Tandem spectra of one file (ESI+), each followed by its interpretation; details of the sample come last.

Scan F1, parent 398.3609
114.091:6 [C6H12NO+] 123.116:5 [C9H15+] 135.080:10 [C9H11O+] 136.084:5 155.143:8 [C10H19O+] 160.096:4 [C7H14NO3+] 183.174:100 [C12H23O+] 211.206:5 [C14H27O+] 239.236:7 [C16H31O+] 335.330:5 [C23H43O+ (CH5NO2 lost)] 338.340:8 [C22H44NO+ (C2H4O2 lost)] 363.325:8 [C24H43O2+ (H2O + NH3 lost)] 368.352:9 [C23H46NO2+ (CH2O lost)] 380.355:10 381.334:5 [C24H45O3+ (NH3 lost)]
-> Ion formula C24H48NO3+; adduct and structure open. Eluted at 26.8 min.

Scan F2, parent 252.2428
98.096:5 [C6H12N+] 138.127:8 [C9H16N+] 140.143:100 [C9H18N+] 153.138:49 [C9H17N2+ (C6H13N lost)] 155.154:5 [C9H19N2+ (C6H11N lost)] 180.174:14 [C12H22N+ (C3H8N2 lost)] 195.185:17 [C12H23N2+ (C3H7N lost)] 252.244:21 [precursor]
-> Ion C15H30N3+, likely [M+H]+ of C15H29N3; structure open. Eluted at 27.0 min.

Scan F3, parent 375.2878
97.101:44 [C7H13+] 111.117:34 [C8H15+] 135.080:24 [C9H11O+] 149.059:100 [C9H9O2+] 179.070:30 [C10H11O3+] 189.091:51 [C12H13O2+] 189.127:32 [C13H17O+] 193.086:48 [C11H13O3+] 203.106:65 [C13H15O2+] 203.142:38 [C14H19O+] 207.101:60 [C12H15O3+] 217.122:39 [C14H17O2+] 217.159:18 [C15H21O+] 221.117:26 [C13H17O3+] 229.158:31 [C16H21O+] 231.137:60 [C15H19O2+] 245.153:37 [C16H21O2+] 259.169:31 [C17H23O2+] 273.184:49 [C18H25O2+] 287.200:20 [C19H27O2+ (C5H12O lost)] 339.267:21 [C24H35O+ (2 H2O lost)] 357.278:96 [C24H37O2+ (H2O lost)]
-> Ion formula C24H39O3+; adduct and structure open. Eluted at 27.4 min.

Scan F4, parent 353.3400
95.085:79 [C7H11+] 97.101:80 [C7H13+] 109.101:100 [C8H13+] 111.117:72 [C8H15+] 121.101:20 [C9H13+] 123.117:89 [C9H15+] 125.132:23 [C9H17+] 127.111:23 [C8H15O+] 135.080:15 135.116:24 [C10H15+] 137.132:59 [C10H17+] 149.059:35 149.132:36 [C11H17+] 151.148:84 [C11H19+] 163.148:17 [C12H19+] 165.163:27 [C12H21+] 177.163:17 [C13H21+] 191.179:27 [C14H23+] 225.220:20 [C15H29O+] 233.226:14 317.283:19 335.294:73
-> Ion C23H45O2+, likely [M+H]+ of C23H44O2; structure open. Eluted at 26.7 min.

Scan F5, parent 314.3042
97.101:4 [C7H13+] 242.284:8 [C16H36N+ (C3H4O2 lost)] 286.310:72 [C18H40NO+ (CO lost)] 296.294:35 [C19H38NO+ (H2O lost)] 296.330:4 314.305:100 [precursor]
-> Ion C19H40NO2+, likely [M+H]+ of C19H39NO2; structure open. Eluted at 27.0 min.

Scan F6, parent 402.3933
132.101:2 [C6H14NO2+] 282.315:2 [C19H40N+] 296.330:23 [C20H42N+] 300.325:38 [C19H42NO+] 384.383:2 [C24H50NO2+ (H2O lost)] 402.393:100 [precursor]
-> Best ion formula, uncertain: C24H52NO3+. Eluted at 27.1 min.

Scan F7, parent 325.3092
95.085:20 [C7H11+] 97.101:15 [C7H13+] 99.080:4 [C6H11O+] 107.085:6 [C8H11+] 109.101:24 [C8H13+] 111.117:11 [C8H15+] 121.101:9 [C9H13+] 123.117:21 [C9H15+] 125.096:4 [C8H13O+] 125.132:5 [C9H17+] 129.091:5 [C7H13O2+] 135.116:7 [C10H15+] 137.132:11 [C10H17+] 139.111:4 [C9H15O+] 149.132:11 [C11H17+] 151.148:7 [C11H19+] 163.148:7 [C12H19+] 165.163:5 [C12H21+] 191.179:4 289.289:6 [C21H37+ (2 H2O lost)] 307.299:8 [C21H39O+ (H2O lost)] 325.308:100 [precursor]
-> Ion C21H41O2+, likely [M+H]+ of C21H40O2; structure open. Eluted at 27.3 min.

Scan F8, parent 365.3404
95.085:38 [C7H11+] 97.101:18 [C7H13+] 99.080:9 [C6H11O+] 107.085:8 [C8H11+] 109.101:66 [C8H13+] 111.117:19 [C8H15+] 121.101:14 [C9H13+] 123.117:100 [C9H15+] 125.132:8 [C9H17+] 135.116:12 [C10H15+] 137.132:29 [C10H17+] 149.132:15 [C11H17+] 151.148:27 [C11H19+] 163.148:12 [C12H19+] 165.163:14 [C12H21+] 177.163:9 [C13H21+] 191.179:12 [C14H23+] 205.195:8 [C15H25+] 253.213:6 307.299:16 [C21H39O+ (C3H6O lost)] 323.330:13 [C22H43O+ (C2H2O lost)] 347.329:13 [C24H43O+ (H2O lost)]
-> Ion C24H45O2+, likely [M+H]+ of C24H44O2; structure open. Eluted at 27.1 min.

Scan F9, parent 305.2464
107.049:3 [C7H7O+] 109.101:6 [C8H13+] 135.080:32 [C9H11O+] 147.080:5 [C10H11O+] 149.096:7 [C10H13O+] 151.075:47 [C9H11O2+] 165.091:27 [C10H13O2+] 175.111:67 [C12H15O+] 177.127:6 [C12H17O+] 203.143:5 [C14H19O+] 217.159:3 [C15H21O+ (C5H12O lost)] 221.153:3 [C14H21O2+ (C6H12 lost)] 231.174:3 [C16H23O+ (C4H10O lost)] 287.236:4 [C20H31O+ (H2O lost)] 305.247:100 [precursor]
-> Ion formula C20H33O2+; adduct and structure open. Eluted at 26.8 min.

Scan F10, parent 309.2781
95.085:76 [C7H11+] 97.101:44 [C7H13+] 109.101:88 [C8H13+] 111.117:36 [C8H15+] 113.060:30 [C6H9O2+] 123.117:75 [C9H15+] 137.096:23 [C9H13O+] 137.132:100 [C10H17+] 141.091:17 [C8H13O2+] 151.148:46 [C11H19+] 165.127:31 [C11H17O+] 165.163:45 [C12H21+] 179.143:24 [C12H19O+] 179.179:42 [C13H23+] 183.137:74 [C11H19O2+] 189.163:25 193.158:21 [C13H21O+] 207.174:33 [C14H23O+] 221.189:20 [C15H25O+ (C5H12O lost)] 273.257:26 [C20H33+ (2 H2O lost)] 291.268:69 [C20H35O+ (H2O lost)] 309.278:97 [precursor]
-> Ion formula C20H37O2+; adduct and structure open. Eluted at 27.5 min.

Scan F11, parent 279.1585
95.085:4 [C7H11+] 97.101:5 [C7H13+] 109.101:6 [C8H13+] 111.080:10 [C7H11O+] 121.101:4 [C9H13+] 123.117:4 [C9H15+] 149.023:100 [C8H5O3+] 177.164:4 [C13H21+] 261.257:8
-> Ion C16H23O4+, likely [M+H]+ of C16H22O4; structure open. Likely class: Benzene and substituted derivatives. Eluted at 26.6 min.
Candidates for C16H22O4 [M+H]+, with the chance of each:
  0.15 Dibutyl phthalate, CCCCOC(=O)c1ccccc1C(=O)OCCCC
  0.09 Diisobutyl phthalate, CC(C)COC(=O)c1ccccc1C(=O)OCC(C)C
  0.05 MEHP, CCCCC(CC)COC(=O)c1ccccc1C(=O)O
  0.71 something else

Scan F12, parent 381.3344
95.085:10 [C7H11+] 97.101:9 [C7H13+] 109.101:21 [C8H13+] 111.117:11 [C8H15+] 121.101:11 [C9H13+] 123.117:27 [C9H15+] 136.112:5 137.096:16 [C9H13O+] 137.132:8 [C10H17+] 140.107:22 149.132:5 [C11H17+] 151.148:8 [C11H19+] 167.106:5 [C10H15O2+] 177.127:7 [C12H17O+] 317.320:6 [C23H41+ (CH2O2 + H2O lost)] 321.208:7 335.330:73 [C23H43O+ (CH2O2 lost)] 339.219:11 345.314:5 [C24H41O+ (2 H2O lost)] 352.357:14 353.361:8 363.325:100 [C24H43O2+ (H2O lost)]
-> Ion formula C24H45O3+; adduct and structure open. Eluted at 26.7 min.

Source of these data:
Organism or sample type: Homo sapiens
MS platform: LTQ Orbitrap Velos
Time: 0 h
Material: primary human airway epithelial cells
Method: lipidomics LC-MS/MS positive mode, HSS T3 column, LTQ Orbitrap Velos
Treatment: mock infection
Data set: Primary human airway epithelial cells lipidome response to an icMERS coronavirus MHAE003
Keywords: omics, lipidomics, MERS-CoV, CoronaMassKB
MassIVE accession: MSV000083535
